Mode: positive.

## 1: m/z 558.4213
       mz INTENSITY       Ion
  79.0544         3
  81.0701         8   C6H9+
  87.0442         3
  89.0598        34 C4H9O2+
  93.0699         5   C7H9+
  95.0857         4  C7H11+
  97.0648         5  C6H9O+
  97.1012         3
  99.0805         4 C6H11O+
 101.0961         4
 111.1168         4
 115.0755         9 C6H11O2+
 117.0910       100 C6H13O2+
 121.1012        13  C9H13+
 131.0702         2
 133.0860        19 C6H13O3+
 139.1118        34 C9H15O+
 171.1378         8 C10H19O2+
 175.1329        37 C9H19O3+
 177.1121         5 C8H17O4+
 183.1380        19 C11H19O2+
 233.1749        11 C12H25O4+
ID: Likely formula C27H56O10 ([M+NH4]+, ion C27H60NO10+). Likely class: Organooxygen compounds. Confidence 0.90. RT 8.4 min.

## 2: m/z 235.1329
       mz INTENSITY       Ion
 105.0699        11 C8H9+ (C6H10O3 lost)
 107.0855         9 C8H11+ (C6H8O3 lost)
 119.0856        17 C9H11+ (C5H8O3 lost)
 133.1012        25 C10H13+ (C4H6O3 lost)
 143.0857         9 C11H11+ (C3H8O3 lost)
 147.0804        21 C10H11O+ (C4H8O2 lost)
 147.1169        16 C11H15+ (C3H4O3 lost)
 157.1012        12 C12H13+ (C2H6O3 lost)
 161.0601        11 C10H9O2+ (C4H10O lost)
 161.0962        45 C11H13O+ (C3H6O2 lost)
 161.1324         9 C12H17+ (C2H2O3 lost)
 167.0703        11 C9H11O3+ (C5H8 lost)
 175.0754        14 C11H11O2+ (C3H8O lost)
 175.1118        32 C12H15O+ (C2H4O2 lost)
 175.1481        10
 189.1277        14 C13H17O+ (CH2O2 lost)
 189.1639         9
 193.1224        12 C12H17O2+ (C2H2O lost)
 203.1066        29 C13H15O2+ (CH4O lost)
 217.1228        17 C14H17O2+ (H2O lost)
 217.1586        12
 235.1328       100 C14H19O3+ precursor
ID: Ion formula C14H19O3+; adduct and structure open. Confidence 1.00. RT 8.4 min.

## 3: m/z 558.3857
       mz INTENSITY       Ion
  79.0546         4   C6H7+
  81.0701        14   C6H9+
  87.0443         6 C4H7O2+
  89.0599        77 C4H9O2+
  93.0701        11   C7H9+
  95.0856         8  C7H11+
  97.0650        10  C6H9O+
  97.1013         6  C7H13+
  99.0806         5 C6H11O+
 111.1170         8  C8H15+
 115.0755        12 C6H11O2+
 117.0911       100 C6H13O2+
 121.1013        23  C9H13+
 133.0861        46 C6H13O3+
 139.1119        78 C9H15O+
 171.1382        21 C10H19O2+
 175.1331        36 C9H19O3+
 177.1124        13 C8H17O4+
 183.1382        45 C11H19O2+
 201.1485         5 C11H21O3+
 215.1644         4 C12H23O3+
 233.1751        11 C12H25O4+
ID: Likely formula C26H52O11 ([M+NH4]+, ion C26H56NO11+). Confidence 0.95. RT 8.4 min.

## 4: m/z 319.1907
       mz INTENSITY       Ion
  95.0857        27  C7H11+
 119.0856        31  C9H11+
 121.1012        28 C9H13+ (C10H14O4 lost)
 123.0806        26 C8H11O+ (C11H16O3 lost)
 133.1012        26 C10H13+ (C9H14O4 lost)
 145.1015        33 C11H13+ (C8H14O4 lost)
 157.1013        32 C12H13+ (C7H14O4 lost)
 159.1169        26 C12H15+ (C7H12O4 lost)
 171.1169        37 C13H15+ (C6H12O4 lost)
 185.1326        32 C14H17+ (C5H10O4 lost)
 199.1120        31 C14H15O+ (C5H12O3 lost)
 213.1279        28 C15H17O+ (C4H10O3 lost)
 227.1436        28 C16H19O+ (C3H8O3 lost)
 255.1747        25 C18H23O+ (CH2O2 + H2O lost)
 259.1334        29 C16H19O3+ (C3H8O lost)
 259.1696        35 C17H23O2+ (C2H4O2 lost)
 273.1494        28 C17H21O3+ (C2H6O lost)
 273.1852        37 C18H25O2+ (CH2O2 lost)
 283.1697        29 C19H23O2+ (2 H2O lost)
 301.1439        34
 301.1800        62 C19H25O3+ (H2O lost)
 319.1905       100 C19H27O4+ precursor
ID: Ion formula C19H27O4+; adduct and structure open. Confidence 1.00. RT 8.4 min.

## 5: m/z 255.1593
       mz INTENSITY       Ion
  95.0856         6 C7H11+ (C7H12O4 lost)
 107.0856         4 C8H11+ (C6H12O4 lost)
 109.1013        17 C8H13+ (C6H10O4 lost)
 111.0805         4
 121.1013         3
 123.0805         3
 123.1169         2
 125.0962         5 C8H13O+ (C6H10O3 lost)
 135.0805         4 C9H11O+ (C5H12O3 lost)
 135.1168         3
 137.0962         7 C9H13O+ (C5H10O3 lost)
 139.0754        13 C8H11O2+ (C6H12O2 lost)
 149.1326        13 C11H17+ (C3H6O4 lost)
 151.1483        11 C11H19+ (C3H4O4 lost)
 153.0912         4
 167.1431         9 C11H19O+ (C3H4O3 lost)
 177.1275         3
 191.1432         4
 193.1589         4
 195.1381       100 C12H19O2+ (C2H4O2 lost)
 237.1477         2
 255.1586         8 C14H23O4+ precursor
ID: Ion formula C14H23O4+; adduct and structure open. Confidence 0.99. RT 8.4 min.

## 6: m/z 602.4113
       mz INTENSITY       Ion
  79.0546         4   C6H7+
  81.0701        18   C6H9+
  87.0442         9 C4H7O2+
  89.0599        98 C4H9O2+
  93.0700        13   C7H9+
  95.0857         9  C7H11+
  97.0649        11  C6H9O+
  97.1013         6  C7H13+
 103.0755         8 C5H11O2+
 111.1170         9  C8H15+
 117.0911        11 C6H13O2+
 121.1013        31  C9H13+
 131.0707         7 C6H11O3+
 133.0861        58 C6H13O3+
 136.1124         7
 139.1119       100 C9H15O+
 171.1381        26 C10H19O2+
 177.1124        15 C8H17O4+
 183.1381        46 C11H19O2+
 201.1482         5 C11H21O3+
 210.1495         4 C12H20NO2+
 215.1638         5 C12H23O3+
ID: Likely formula C28H56O12 ([M+NH4]+, ion C28H60NO12+). Confidence 0.99. RT 8.4 min.

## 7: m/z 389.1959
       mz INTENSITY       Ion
  93.0700        23   C7H9+
  95.0858        19  C7H11+
 105.0699        18   C8H9+
 107.0858        24  C8H11+
 119.0856        23  C9H11+
 121.1014        21  C9H13+
 123.0805        17 C8H11O+
 133.1014        17 C10H13+
 135.0804        17 C9H11O+
 145.1013        19 C11H13+
 157.1013        21 C12H13+
 159.1172        20 C12H15+
 161.0961        17 C11H13O+
 171.1165        18 C13H15+
 199.1120        17 C14H15O+ (C8H14O5 lost)
 311.1644        23 C20H23O3+ (C2H6O3 lost)
 325.1800        20 C21H25O3+ (CH2O2 + H2O lost)
 329.1753        18 C20H25O4+ (C2H4O2 lost)
 343.1910        24 C21H27O4+ (CH2O2 lost)
 371.1860        29 C22H27O5+ (H2O lost)
 371.2242        18
 389.1956       100 C22H29O6+ precursor
ID: Ion formula C22H29O6+; adduct and structure open. Confidence 1.00. RT 8.5 min.

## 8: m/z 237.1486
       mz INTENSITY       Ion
  95.0856         5 C7H11+ (C7H10O3 lost)
 107.0856         6 C8H11+ (C6H10O3 lost)
 119.0857         6 C9H11+ (C5H10O3 lost)
 121.0649         7 C8H9O+ (C6H12O2 lost)
 121.1012         9 C9H13+ (C5H8O3 lost)
 123.0805       100 C8H11O+ (C6H10O2 lost)
 131.0855         5 C10H11+ (C4H10O3 lost)
 135.0805         7 C9H11O+ (C5H10O2 lost)
 135.1169         7 C10H15+ (C4H6O3 lost)
 137.0962        13 C9H13O+ (C5H8O2 lost)
 149.0962         6 C10H13O+ (C4H8O2 lost)
 159.1171         7 C12H15+ (C2H6O3 lost)
 163.0755        18 C10H11O2+ (C4H10O lost)
 163.1119         6 C11H15O+ (C3H6O2 lost)
 177.0914        10 C11H13O2+ (C3H8O lost)
 177.1276        30 C12H17O+ (C2H4O2 lost)
 179.1068        53 C11H15O2+ (C3H6O lost)
 191.1432        11 C13H19O+ (CH2O2 lost)
 205.0864         5
 205.1225        28 C13H17O2+ (CH4O lost)
 219.1382        22 C14H19O2+ (H2O lost)
 237.1479        15 C14H21O3+ precursor
ID: Ion formula C14H21O3+; adduct and structure open. Confidence 1.00. RT 8.5 min.
Structure candidates for C14H20O3 [M+H]+, most likely first: CC(=O)C=C(C)C12OOC(C=C1C)CC2(C)C, p=0.19 | CC(=O)C=C(C)C12OC1(C)C1OC1CC2(C)C, p=0.05 | not listed, p=0.76

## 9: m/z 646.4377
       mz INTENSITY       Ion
  81.0701        23   C6H9+
  89.0598       100 C4H9O2+
  93.0700        18   C7H9+
  95.0856        11  C7H11+
  97.0651        10  C6H9O+
 117.0912        12 C6H13O2+
 121.1013        30  C9H13+
 129.0700        10  C10H9+
 131.0856        25 C10H11+
 133.0861        54 C6H13O3+
 139.1119        94 C9H15O+
 143.0858        12 C11H11+
 145.1013        43 C11H13+
 169.1013        19 C13H13+
 171.1380        26 C10H19O2+
 177.1124        13 C8H17O4+
 183.1174        10 C14H15+
 183.1382        38 C11H19O2+
 187.1481        11 C14H19+
 211.1484        36 C16H19+
 229.1590        29 C16H21O+
 321.2068        10 C19H29O4+
ID: Likely formula C30H60O13 ([M+NH4]+, ion C30H64NO13+). Confidence 0.94. RT 8.5 min.

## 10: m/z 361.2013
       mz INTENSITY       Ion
  99.0441        11 C5H7O2+
 119.0855         7  C9H11+
 127.0391       100 C6H7O3+
 145.1014         7 C11H13+
 149.0598         7 C9H9O2+
 157.1013         7 C12H13+
 159.1170        12 C12H15+
 161.0962         7 C11H13O+
 171.1169         7 C13H15+ (C8H14O5 lost)
 199.1120         7 C14H15O+ (C7H14O4 lost)
 203.1070         7 C13H15O2+ (C8H14O3 lost)
 227.1073         7 C15H15O2+ (C6H14O3 lost)
 255.1020         7
 269.1539        20 C18H21O2+ (C3H8O3 lost)
 273.1125        14 C16H17O4+ (C5H12O lost)
 283.1332         6 C18H19O3+ (C3H10O2 lost)
 283.1695         7 C19H23O2+ (C2H6O3 lost)
 301.1801         7 C19H25O3+ (C2H4O2 lost)
 311.1646         8 C20H23O3+ (CH6O2 lost)
 329.1750        26 C20H25O4+ (CH4O lost)
 343.1914        10 C21H27O4+ (H2O lost)
 361.2014        78 C21H29O5+ precursor
ID: Ion formula C21H29O5+; adduct and structure open. Confidence 1.00. RT 8.5 min.

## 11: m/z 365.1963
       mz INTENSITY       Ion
  81.0702        55   C6H9+
  93.0700        53   C7H9+
  95.0856        58  C7H11+
 107.0857        77  C8H11+
 109.1012        50  C8H13+
 119.0857        64  C9H11+
 121.1013        57  C9H13+
 133.1012        60 C10H13+
 135.0805        51 C9H11O+
 145.1013        63 C11H13+
 157.1014        57 C12H13+
 159.1171        62 C12H15+
 161.0961        49 C11H13O+
 171.1170        55 C13H15+ (C7H14O6 lost)
 199.1119        52 C14H15O+ (C6H14O5 lost)
 227.1438        47 C16H19O+ (C4H10O5 lost)
 269.1538        52 C18H21O2+ (C2H8O4 lost)
 287.1647        86 C18H23O3+ (C2H6O3 lost)
 301.1804        74 C19H25O3+ (CH2O2 + H2O lost)
 329.1749        58 C20H25O4+ (2 H2O lost)
 347.1855       100 C20H27O5+ (H2O lost)
 365.1964        92 C20H29O6+ precursor
ID: Ion formula C20H29O6+; adduct and structure open. Confidence 1.00. RT 8.5 min.

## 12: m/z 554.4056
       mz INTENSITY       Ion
  81.0702         3   C6H9+
  93.0700         3   C7H9+
  95.0857         9  C7H11+
 102.0551         3 C4H8NO2+
 107.0858         4  C8H11+
 110.0967         5 C7H12N+
 119.0858         3  C9H11+
 121.1015         4  C9H13+
 133.1013         3 C10H13+
 138.0915         3 C8H12NO+
 147.1172         3 C11H15+
 156.1022        12 C8H14NO2+
 238.1806        11 C14H24NO2+
 294.2067         5 C17H28NO3+
 312.2173        12 C17H30NO4+
 444.3472         7 C28H46NO3+ (C3H10O4 lost)
 462.3587         7 C28H48NO4+ (C3H8O3 lost)
 480.3686         5 C28H50NO5+ (C3H6O2 lost)
 500.3740         6 C31H50NO4+ (3 H2O lost)
 518.3842        15 C31H52NO5+ (2 H2O lost)
 536.3954        21 C31H54NO6+ (H2O lost)
 554.4059       100 C31H56NO7+ precursor
ID: Likely formula C31H55NO7 ([M+H]+, ion C31H56NO7+). Confidence 0.89. RT 8.5 min.

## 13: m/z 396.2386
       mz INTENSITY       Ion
 121.1013        13  C9H13+
 145.1009         6 C11H13+
 159.1171        15 C12H15+
 161.1328         6 C12H17+
 187.1119         6 C13H15O+
 201.1279         9 C14H17O+ (C7H17NO5 lost)
 205.1223         8 C13H17O2+ (C8H17NO4 lost)
 221.1537        19 C14H21O2+ (C7H13NO4 lost)
 229.1227        10
 245.1534        10 C16H21O2+ (C5H13NO4 lost)
 247.1318         8
 259.1697         7 C17H23O2+ (C4H11NO4 lost)
 269.1543         9 C18H21O2+ (C3H13NO4 lost)
 283.1692         6 C19H23O2+ (C2H11NO4 lost)
 287.1645         8 C18H23O3+ (C3H11NO3 lost)
 301.1436         6 C18H21O4+ (C3H13NO2 lost)
 301.1805         6 C19H25O3+ (C2H9NO3 lost)
 305.1753         6 C18H25O4+ (C3H9NO2 lost)
 329.1750         9 C20H25O4+ (CH9NO2 lost)
 347.1859       100 C20H27O5+ (CH7NO lost)
 361.2015        11 C21H29O5+ (H2O + NH3 lost)
 379.1717         8
ID: Likely formula C21H30O6 ([M+NH4]+, ion C21H34NO6+). Confidence 0.98. RT 8.6 min.

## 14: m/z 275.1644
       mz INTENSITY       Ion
  95.0855         6 C7H11+ (C10H12O3 lost)
 107.0856         6 C8H11+ (C9H12O3 lost)
 119.0857         6 C9H11+ (C8H12O3 lost)
 133.1013         5 C10H13+ (C7H10O3 lost)
 145.1013         9 C11H13+ (C6H10O3 lost)
 157.1016         6 C12H13+ (C5H10O3 lost)
 159.0806        13 C11H11O+ (C6H12O2 lost)
 159.1169         7 C12H15+ (C5H8O3 lost)
 171.1170         6 C13H15+ (C4H8O3 lost)
 173.0962        10 C12H13O+ (C5H10O2 lost)
 173.1330         6 C13H17+ (C4H6O3 lost)
 187.1117         6 C13H15O+ (C4H8O2 lost)
 187.1481         6 C14H19+ (C3H4O3 lost)
 197.1326         8 C15H17+ (C2H6O3 lost)
 201.0909         5 C13H13O2+ (C4H10O lost)
 215.1075        10 C14H15O2+ (C3H8O lost)
 215.1434       100 C15H19O+ (C2H4O2 lost)
 229.1232         5 C15H17O2+ (C2H6O lost)
 229.1590         6 C16H21O+ (CH2O2 lost)
 257.1177         7
 257.1538         9 C17H21O2+ (H2O lost)
 275.1644        29 C17H23O3+ precursor
ID: Ion formula C17H23O3+; adduct and structure open. Confidence 1.00. RT 8.6 min.

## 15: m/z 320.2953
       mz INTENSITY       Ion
  81.0701         1
  83.0856         2  C6H11+
  91.0543        36   C7H7+
  95.0859         2  C7H11+
  97.1013         3  C7H13+
 105.0702         1
 109.1013         2  C8H13+
 111.1167         1
 127.1119         2 C8H15O+ (C13H23N lost)
 136.1122         6 C9H14N+ (C12H24O lost)
 173.1329         2 C13H17+ (C8H21NO lost)
 183.1746        13 C12H23O+ (C9H15N lost)
 212.2375         8 C14H30N+ (C7H8O lost)
 228.2327         9 C14H30NO+ (C7H8 lost)
 241.1793         2
 257.1544         2
 260.1693         1
 274.1879         2
 285.1497         2
 302.1827         2
 303.1597         4
 320.2956       100 C21H38NO+ precursor
ID: Ion formula C21H38NO+; adduct and structure open. Likely class: Benzene and substituted derivatives. Confidence 1.00. RT 8.7 min.

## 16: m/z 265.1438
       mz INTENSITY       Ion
  81.0701        17 C6H9+ (C9H12O4 lost)
  93.0700        14 C7H9+ (C8H12O4 lost)
 109.0649        32 C7H9O+ (C8H12O3 lost)
 111.0806        21 C7H11O+ (C8H10O3 lost)
 119.0858        11 C9H11+ (C6H10O4 lost)
 123.0806        57 C8H11O+ (C7H10O3 lost)
 127.0755        34 C7H11O2+ (C8H10O2 lost)
 135.0806        14 C9H11O+ (C6H10O3 lost)
 137.0599       100 C8H9O2+ (C7H12O2 lost)
 138.1040        14
 145.1014        16 C11H13+ (C4H8O4 lost)
 149.0964        12 C10H13O+ (C5H8O3 lost)
 159.1171        30 C12H15+ (C3H6O4 lost)
 187.1120        16 C13H15O+ (C2H6O3 lost)
 191.1069        16 C12H15O2+ (C3H6O2 lost)
 201.1278        14 C14H17O+ (CH2O2 + H2O lost)
 205.1225        32 C13H17O2+ (C2H4O2 lost)
 219.1382        38 C14H19O2+ (CH2O2 lost)
 233.1176        12 C14H17O3+ (CH4O lost)
 247.1333        39 C15H19O3+ (H2O lost)
 247.1698        16
 265.1441        89 C15H21O4+ precursor
ID: Ion formula C15H21O4+; adduct and structure open. Confidence 1.00. RT 8.7 min.

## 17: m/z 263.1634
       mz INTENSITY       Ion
 107.0857         6 C8H11+ (C8H12O3 lost)
 119.0859         7 C9H11+ (C7H12O3 lost)
 123.0806        17 C8H11O+ (C8H12O2 lost)
 133.1014         6 C10H13+ (C6H10O3 lost)
 145.1015         5 C11H13+ (C5H10O3 lost)
 147.1170         5 C11H15+ (C5H8O3 lost)
 157.1015         8 C12H13+ (C4H10O3 lost)
 159.1171         6 C12H15+ (C4H8O3 lost)
 161.0965         7 C11H13O+ (C5H10O2 lost)
 175.1118         7 C12H15O+ (C4H8O2 lost)
 185.0965         5 C13H13O+ (C3H10O2 lost)
 185.1326         5 C14H17+ (C2H6O3 lost)
 189.0912         8 C12H13O2+ (C4H10O lost)
 189.1275         7 C13H17O+ (C3H6O2 lost)
 203.1068        11 C13H15O2+ (C3H8O lost)
 203.1434         9 C14H19O+ (C2H4O2 lost)
 205.1221         9 C13H17O2+ (C3H6O lost)
 217.1590         7 C15H21O+ (CH2O2 lost)
 235.1691         6
 245.1175         7
 245.1541        12 C16H21O2+ (H2O lost)
 263.1628       100 C16H23O3+ precursor
ID: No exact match. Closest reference: Damsin, C=C1C(=O)OC2C1CCC(C)C1CCC(=O)C12C ([M+H]+ 249.1485), shifted by +14.0157 (+CH2). So [M+H]+ of C16H22O3. The scaffold is a hypothesis. RT 8.7 min.

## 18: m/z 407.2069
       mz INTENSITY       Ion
  81.0701        38   C6H9+
  93.0701        40   C7H9+
  95.0493        50  C6H7O+
  95.0857        58  C7H11+
 101.0599       100 C5H9O2+
 105.0701        44   C8H9+
 107.0858        63  C8H11+
 109.0649        47  C7H9O+
 109.1013        40  C8H13+
 119.0858        51  C9H11+
 133.1016        46 C10H13+
 135.0806        40 C9H11O+
 145.1019        50 C11H13+
 157.1015        47 C12H13+
 159.1171        42 C12H15+
 171.1172        42 C13H15+
 185.1328        43 C14H17+
 199.1124        36 C14H15O+
 311.1650        41 C20H23O3+ (C2H8O4 lost)
 329.1757        40 C20H25O4+ (C2H6O3 lost)
 389.1949        40 C22H29O6+ (H2O lost)
 407.2065        61 C22H31O7+ precursor
ID: Ion formula C22H31O7+; adduct and structure open. Confidence 1.00. RT 8.7 min.

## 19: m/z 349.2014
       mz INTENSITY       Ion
  95.0856        38  C7H11+
 107.0857        50  C8H11+
 119.0856        48  C9H11+
 121.1013        41  C9H13+
 133.1013        44 C10H13+
 135.0806        55 C9H11O+
 145.1014        44 C11H13+
 157.1010        45 C12H13+ (C8H16O5 lost)
 159.1171        39 C12H15+ (C8H14O5 lost)
 171.1172        36 C13H15+ (C7H14O5 lost)
 173.1331        42 C13H17+ (C7H12O5 lost)
 183.1171        34 C14H15+ (C6H14O5 lost)
 229.1229        44 C15H17O2+ (C5H12O3 lost)
 243.1412        39
 271.1337        41 C17H19O3+ (C3H10O2 lost)
 271.1697        54 C18H23O2+ (C2H6O3 lost)
 275.1475        49
 285.1854        63 C19H25O2+ (CH2O2 + H2O lost)
 303.1957        46 C19H27O3+ (CH2O2 lost)
 313.1802        52 C20H25O3+ (2 H2O lost)
 331.1909        97 C20H27O4+ (H2O lost)
 349.2004       100 C20H29O5+ precursor
ID: Ion formula C20H29O5+; adduct and structure open. Confidence 1.00. RT 8.7 min.

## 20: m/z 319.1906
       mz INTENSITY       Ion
  95.0856        28  C7H11+
 107.0855        36  C8H11+
 109.1013        50  C8H13+
 119.0856        32  C9H11+
 121.1014        27 C9H13+ (C10H14O4 lost)
 133.1012        31 C10H13+ (C9H14O4 lost)
 145.1012        37 C11H13+ (C8H14O4 lost)
 157.1013        37 C12H13+ (C7H14O4 lost)
 159.1170        29 C12H15+ (C7H12O4 lost)
 165.0911        31 C10H13O2+ (C9H14O2 lost)
 171.1170        38 C13H15+ (C6H12O4 lost)
 185.1328        27 C14H17+ (C5H10O4 lost)
 199.1119        38 C14H15O+ (C5H12O3 lost)
 255.1749        28 C18H23O+ (CH2O2 + H2O lost)
 259.1334        43 C16H19O3+ (C3H8O lost)
 259.1697        29 C17H23O2+ (C2H4O2 lost)
 273.1491        31 C17H21O3+ (C2H6O lost)
 273.1854        54 C18H25O2+ (CH2O2 lost)
 283.1697        32 C19H23O2+ (2 H2O lost)
 301.1442        34
 301.1801        73 C19H25O3+ (H2O lost)
 319.1906       100 C19H27O4+ precursor
ID: Ion formula C19H27O4+; adduct and structure open. Confidence 1.00. RT 8.8 min.

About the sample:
Source given for the study: environmental samples
Acquired on: Q Exactive
Material: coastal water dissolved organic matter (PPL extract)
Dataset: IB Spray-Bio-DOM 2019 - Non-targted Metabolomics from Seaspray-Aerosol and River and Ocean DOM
